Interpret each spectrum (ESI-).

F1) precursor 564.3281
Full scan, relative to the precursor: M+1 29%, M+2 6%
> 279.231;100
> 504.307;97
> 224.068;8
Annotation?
Level 3: LPC 18:2 | C26H50NO7P | [M+HCOO]-. RT = 2.3 min Energy setting: 35.
Assigned peaks: 504.307 = C25H47NO7P-; 279.231 = C18H31O2-; 224.068 = C7H15NO5P-

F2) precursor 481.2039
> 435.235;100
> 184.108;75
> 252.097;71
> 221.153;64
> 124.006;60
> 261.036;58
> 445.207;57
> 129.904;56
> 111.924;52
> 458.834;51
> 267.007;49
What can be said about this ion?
Unassigned. RT = 1.7 min Energy setting: 35.

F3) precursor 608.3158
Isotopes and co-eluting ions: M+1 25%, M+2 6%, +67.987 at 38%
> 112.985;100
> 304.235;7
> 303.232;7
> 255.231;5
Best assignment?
Composition C26H52NNaO11P-; not identified further. This ion alone may not settle the call. RT = 2.5 min Energy setting: 35.
Assigned peaks: 255.231 = C16H31O2-; 112.985 = C2H2NaO4-

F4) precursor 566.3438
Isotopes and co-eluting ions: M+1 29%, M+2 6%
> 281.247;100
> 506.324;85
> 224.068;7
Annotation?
[M+HCOO]- of LPC 18:1, C26H52NO7P (rule-based lipid annotation). RT = 2.4 min Energy setting: 35.
Assigned peaks: 506.324 = C25H49NO7P-; 281.247 = C18H33O2-; 224.068 = C7H15NO5P-

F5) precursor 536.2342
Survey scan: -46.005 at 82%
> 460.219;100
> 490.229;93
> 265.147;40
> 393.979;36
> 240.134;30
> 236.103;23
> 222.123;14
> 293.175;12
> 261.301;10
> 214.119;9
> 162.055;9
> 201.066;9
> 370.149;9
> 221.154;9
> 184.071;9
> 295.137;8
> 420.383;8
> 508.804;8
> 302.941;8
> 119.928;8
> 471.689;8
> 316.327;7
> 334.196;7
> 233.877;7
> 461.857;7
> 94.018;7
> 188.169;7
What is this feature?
Composition C24H34N5O9-; not identified further. RT = 1.7 min Energy setting: 35.
Assigned peaks: 490.229 = C23H32N5O7-; 460.219 = C22H30N5O6-; 334.196 = C14H28N3O6-; 295.137 = C12H23O8-; 240.134 = C11H18N3O3-; 236.103 = C11H14N3O3-; 222.123 = C11H16N3O2-; 221.154 = C14H21O2-; 214.119 = C9H16N3O3-; 201.066 = C11H9N2O2-; 184.071 = C7H10N3O3-; 162.055 = C9H8NO2-

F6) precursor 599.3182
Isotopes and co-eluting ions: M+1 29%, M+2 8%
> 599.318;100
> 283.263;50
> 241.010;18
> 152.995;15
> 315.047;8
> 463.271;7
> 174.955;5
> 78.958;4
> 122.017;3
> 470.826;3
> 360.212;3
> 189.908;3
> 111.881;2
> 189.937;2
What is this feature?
[M-H]- of LPI 18:0, C27H53O12P (rule-based lipid annotation). RT = 2.2 min Energy setting: 35.
Assigned peaks: 599.318 = precursor; 463.271 = C26H39O7-; 283.263 = C18H35O2-; 241.010 = C6H10O8P-; 152.995 = C3H6O5P-; 78.958 = O3P-

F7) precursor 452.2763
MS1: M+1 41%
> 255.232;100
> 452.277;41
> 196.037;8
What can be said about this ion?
Fragments are those of a lysophosphatidylethanolamine. Mass fits LPE 16:0, C21H44NO7P, as [M-H]-. The spectrum gives chain length, not branching or attachment site. RT = 2.4 min Energy setting: 35.
Assigned peaks: 452.277 = precursor; 255.232 = C16H31O2-; 196.037 = C5H11NO5P-

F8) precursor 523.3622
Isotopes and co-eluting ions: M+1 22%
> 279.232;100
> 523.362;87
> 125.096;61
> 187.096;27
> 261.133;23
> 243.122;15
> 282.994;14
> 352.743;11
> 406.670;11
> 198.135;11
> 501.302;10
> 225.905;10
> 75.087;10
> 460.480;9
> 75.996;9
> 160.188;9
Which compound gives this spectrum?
Composition C30H51O7-; not identified further. Class: Glycerolipids. RT = 2.4 min Energy setting: 35.
Assigned peaks: 523.362 = precursor; 279.232 = C18H31O2-; 261.133 = C12H21O6-; 243.122 = C12H19O5-; 187.096 = C9H15O4-; 125.096 = C8H13O-

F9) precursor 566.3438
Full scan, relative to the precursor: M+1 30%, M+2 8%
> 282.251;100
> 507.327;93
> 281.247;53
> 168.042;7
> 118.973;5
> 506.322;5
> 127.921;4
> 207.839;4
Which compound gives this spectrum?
Lipid: LPC 18:1 (C26H52NO7P, [M+HCOO]-). RT = 2.4 min Energy setting: 35.
Assigned peaks: 506.322 = C25H49NO7P-; 281.247 = C18H33O2-; 168.042 = C4H11NO4P-

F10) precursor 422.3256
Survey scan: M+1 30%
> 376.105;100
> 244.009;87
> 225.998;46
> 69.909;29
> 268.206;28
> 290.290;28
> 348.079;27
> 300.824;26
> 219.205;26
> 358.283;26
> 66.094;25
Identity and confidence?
Unassigned. RT = 2.5 min Energy setting: 35.

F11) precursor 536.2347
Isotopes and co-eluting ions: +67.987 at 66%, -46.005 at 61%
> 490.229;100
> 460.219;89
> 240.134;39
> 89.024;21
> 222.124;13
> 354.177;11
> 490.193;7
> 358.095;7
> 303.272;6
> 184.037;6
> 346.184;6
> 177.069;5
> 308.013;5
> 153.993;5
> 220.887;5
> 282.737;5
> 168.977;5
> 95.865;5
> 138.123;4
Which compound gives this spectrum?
Composition C24H34N5O9-; not identified further. Class: Polypeptides. RT = 1.6 min Energy setting: 35.
Assigned peaks: 490.229 = C23H32N5O7-; 490.193 = C22H28N5O8-; 460.219 = C22H30N5O6-; 308.013 = C11H6N3O8-; 240.134 = C11H18N3O3-; 222.124 = C11H16N3O2-; 177.069 = C14H9-; 89.024 = C3H5O3-

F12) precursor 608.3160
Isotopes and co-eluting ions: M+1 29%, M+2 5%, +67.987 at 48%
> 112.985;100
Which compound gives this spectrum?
Composition C26H52NNaO11P-; not identified further. This ion alone may not settle the call. RT = 2.4 min Energy setting: 35.
Assigned peaks: 112.985 = C2H2NaO4-

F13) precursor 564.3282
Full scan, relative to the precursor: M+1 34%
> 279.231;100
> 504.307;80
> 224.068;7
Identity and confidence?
lysophosphatidylcholine; LPC 18:2; C26H50NO7P; [M+HCOO]-. RT = 2.3 min Energy setting: 35.
Assigned peaks: 504.307 = C25H47NO7P-; 279.231 = C18H31O2-; 224.068 = C7H15NO5P-

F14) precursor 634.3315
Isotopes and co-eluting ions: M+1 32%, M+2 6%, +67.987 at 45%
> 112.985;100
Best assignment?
Composition C28H54NNaO11P-; not identified further. This ion alone may not settle the call. RT = 2.4 min Energy setting: 35.
Assigned peaks: 112.985 = C2H2NaO4-

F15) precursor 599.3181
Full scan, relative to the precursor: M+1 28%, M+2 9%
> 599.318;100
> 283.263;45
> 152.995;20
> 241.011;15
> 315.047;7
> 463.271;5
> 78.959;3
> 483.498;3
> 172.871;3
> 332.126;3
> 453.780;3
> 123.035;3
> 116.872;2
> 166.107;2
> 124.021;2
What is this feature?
Level 3: LPI 18:0 | C27H53O12P | [M-H]-. The spectrum gives chain length, not branching or attachment site. RT = 2.3 min Energy setting: 35.
Assigned peaks: 599.318 = precursor; 463.271 = C26H39O7-; 283.263 = C18H35O2-; 241.011 = C6H10O8P-; 152.995 = C3H6O5P-; 78.959 = O3P-

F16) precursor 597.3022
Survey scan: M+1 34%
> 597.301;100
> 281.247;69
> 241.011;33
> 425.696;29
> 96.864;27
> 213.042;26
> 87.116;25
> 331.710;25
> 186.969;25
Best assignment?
Fragments are those of a lysophosphatidylinositol. Mass fits LPI 18:1, C27H51O12P, as [M-H]-. RT = 2.1 min Energy setting: 35.
Assigned peaks: 597.301 = precursor; 281.247 = C18H33O2-; 241.011 = C6H10O8P-; 213.042 = C9H9O6-; 87.116 = C6H15-

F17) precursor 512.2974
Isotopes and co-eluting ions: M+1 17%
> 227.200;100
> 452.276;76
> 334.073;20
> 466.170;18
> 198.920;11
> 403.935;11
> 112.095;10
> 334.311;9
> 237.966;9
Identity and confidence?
Fragments are those of a lysophosphatidylcholine. Mass fits LPC 14:0, C22H46NO7P, as [M+HCOO]-. RT = 2.2 min Energy setting: 35.
Assigned peaks: 452.276 = C21H43NO7P-; 334.311 = C22H40NO-; 227.200 = C14H27O2-

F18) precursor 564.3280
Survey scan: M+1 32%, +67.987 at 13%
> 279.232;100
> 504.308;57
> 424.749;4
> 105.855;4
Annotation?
lysophosphatidylcholine; LPC 18:2; C26H50NO7P; [M+HCOO]-. RT = 2.2 min Energy setting: 35.
Assigned peaks: 504.308 = C25H47NO7P-; 279.232 = C18H31O2-

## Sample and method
Source: Homo sapiens
MS platform: Obitrap ID-X Tribrid
Material: tibial bone
Method: HILIC, negative ESI, metabolomics
Decomposition stage: Fresh
Time: 2-10 days (fresh, pre-placement)
Clinical group: deceased body donor
Data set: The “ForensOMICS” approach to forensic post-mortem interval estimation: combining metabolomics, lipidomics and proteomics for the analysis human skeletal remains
